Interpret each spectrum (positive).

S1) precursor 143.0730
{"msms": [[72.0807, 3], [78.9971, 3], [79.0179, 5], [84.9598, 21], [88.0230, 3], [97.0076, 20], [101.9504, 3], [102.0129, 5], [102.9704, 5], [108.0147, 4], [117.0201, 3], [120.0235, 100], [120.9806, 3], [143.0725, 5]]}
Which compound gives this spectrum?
Unassigned. Eluted at 115 s.

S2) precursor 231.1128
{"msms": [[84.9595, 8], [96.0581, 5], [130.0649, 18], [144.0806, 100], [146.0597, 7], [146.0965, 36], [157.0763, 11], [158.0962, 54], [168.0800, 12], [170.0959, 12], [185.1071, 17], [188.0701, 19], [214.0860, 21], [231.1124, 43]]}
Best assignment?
C13H15N2O2+; most likely C13H14N2O2 as [M+H]+. No structure assigned. Eluted at 126 s.
Peak formulas, by exact mass: 231.1124 C13H15N2O2+ precursor; 214.0860 C13H12NO2+ (NH3 lost); 188.0701 C11H10NO2+ (C2H5N lost); 185.1071 C12H13N2+ (CH2O2 lost); 170.0959 C12H12N+ (CH3NO2 lost); 168.0800 C12H10N+ (CH5NO2 lost); 158.0962 C11H12N+ (C2H3NO2 lost); 157.0763 C10H9N2+ (C3H6O2 lost); 146.0965 C10H12N+ (C3H3NO2 lost); 146.0597 C9H8NO+ (C4H7NO lost); 144.0806 C10H10N+ (C3H5NO2 lost); 130.0649 C9H8N+

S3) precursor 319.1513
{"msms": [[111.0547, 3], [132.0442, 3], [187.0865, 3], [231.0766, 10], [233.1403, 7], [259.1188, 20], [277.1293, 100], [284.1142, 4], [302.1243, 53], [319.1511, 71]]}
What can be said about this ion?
Ion formula probably C14H19N6O3+. Eluted at 127 s.
Peak formulas, by exact mass: 319.1511 C14H19N6O3+ precursor; 302.1243 C14H16N5O3+ (NH3 lost); 284.1142 C14H14N5O2+ (H2O + NH3 lost); 277.1293 C13H17N4O3+ (CH2N2 lost); 259.1188 C13H15N4O2+ (CH4N2O lost); 233.1403 C12H17N4O+ (C2H2N2O2 lost); 231.0766 C12H11N2O3+ (C2H8N4 lost)

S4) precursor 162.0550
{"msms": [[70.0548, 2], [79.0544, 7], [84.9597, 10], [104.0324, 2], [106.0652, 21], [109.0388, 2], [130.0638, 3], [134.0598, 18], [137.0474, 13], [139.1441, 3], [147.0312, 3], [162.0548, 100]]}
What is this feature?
Ion formula C9H8NO2+; adduct and structure open. Eluted at 133 s.
Peak formulas, by exact mass: 162.0548 C9H8NO2+ precursor; 147.0312 C8H5NO2+•; 137.0474 C7H7NO2+•; 134.0598 C8H8NO+ (CO lost); 106.0652 C7H8N+ (C2O2 lost); 79.0544 C6H7+ (C3HNO2 lost)

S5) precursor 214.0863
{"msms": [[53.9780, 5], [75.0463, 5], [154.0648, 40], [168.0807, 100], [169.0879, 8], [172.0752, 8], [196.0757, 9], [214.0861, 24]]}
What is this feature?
C13H12NO2+; most likely C13H11NO2 as [M+H]+. No structure assigned. Eluted at 138 s.
Peak formulas, by exact mass: 214.0861 C13H12NO2+ precursor; 196.0757 C13H10NO+ (H2O lost); 172.0752 C11H10NO+ (C2H2O lost); 168.0807 C12H10N+ (CH2O2 lost); 154.0648 C11H8N+ (C2H4O2 lost)

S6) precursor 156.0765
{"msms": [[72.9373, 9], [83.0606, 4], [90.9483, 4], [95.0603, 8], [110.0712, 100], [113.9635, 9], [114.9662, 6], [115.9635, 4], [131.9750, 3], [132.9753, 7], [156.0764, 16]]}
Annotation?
[M+H]+ of C6H9N3O2: histidine, NC(Cc1c[nH]cn1)C(=O)O. Likely class: Carboxylic acids and derivatives. Eluted at 139 s.
Chance of each structure for C6H9N3O2 [M+H]+: histidine, NC(Cc1c[nH]cn1)C(=O)O: 0.91; something else: 0.09
Peak formulas, by exact mass: 156.0764 C6H10N3O2+ precursor; 110.0712 C5H8N3+ histidine immonium; 95.0603 C5H7N2+ (CH3NO2 lost)

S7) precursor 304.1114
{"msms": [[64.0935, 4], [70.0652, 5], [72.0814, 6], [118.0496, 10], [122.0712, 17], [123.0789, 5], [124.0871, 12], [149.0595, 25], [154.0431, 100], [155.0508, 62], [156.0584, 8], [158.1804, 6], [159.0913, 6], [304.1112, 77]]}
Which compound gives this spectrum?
Formula only (level 4): C15H17N3O2S, [M+H]+. Eluted at 140 s.
Peak formulas, by exact mass: 304.1112 C15H18N3O2S+ precursor; 159.0913 C10H11N2+; 156.0584 C6H10N3S+; 155.0508 C6H9N3S+•; 154.0431 C6H8N3S+; 149.0595 C9H9O2+; 124.0871 C6H10N3+; 122.0712 C6H8N3+; 72.0814 C4H10N+; 70.0652 C4H8N+

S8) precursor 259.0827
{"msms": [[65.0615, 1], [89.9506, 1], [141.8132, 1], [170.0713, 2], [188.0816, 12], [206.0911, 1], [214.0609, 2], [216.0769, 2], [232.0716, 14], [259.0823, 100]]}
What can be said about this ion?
C12H11N4O3+; most likely C12H10N4O3 as [M+H]+. No structure assigned. Likely class: Pteridines and derivatives. Eluted at 144 s.
Chance of each structure for C12H10N4O3 [M+H]+: 8-methoxy-7-methyl-1H-benzo[g]pteridine-2,4-dione, COc1cc2nc3[nH]c(=O)[nH]c(=O)c3nc2cc1C: 0.10; 11-hydroxylumichrome, Cc1cc2nc3[nH]c(=O)[nH]c(=O)c3nc2cc1CO: 0.07; something else: 0.83
Peak formulas, by exact mass: 259.0823 C12H11N4O3+ precursor; 232.0716 C11H10N3O3+ (HCN lost); 216.0769 C11H10N3O2+ (HNCO lost); 214.0609 C11H8N3O2+ (CH3NO lost); 188.0816 C10H10N3O+ (C2HNO2 lost); 170.0713 C10H8N3+ (C2H3NO3 lost)

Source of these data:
Source given for the study: environmental samples
Acquired on: Q Exactive
Study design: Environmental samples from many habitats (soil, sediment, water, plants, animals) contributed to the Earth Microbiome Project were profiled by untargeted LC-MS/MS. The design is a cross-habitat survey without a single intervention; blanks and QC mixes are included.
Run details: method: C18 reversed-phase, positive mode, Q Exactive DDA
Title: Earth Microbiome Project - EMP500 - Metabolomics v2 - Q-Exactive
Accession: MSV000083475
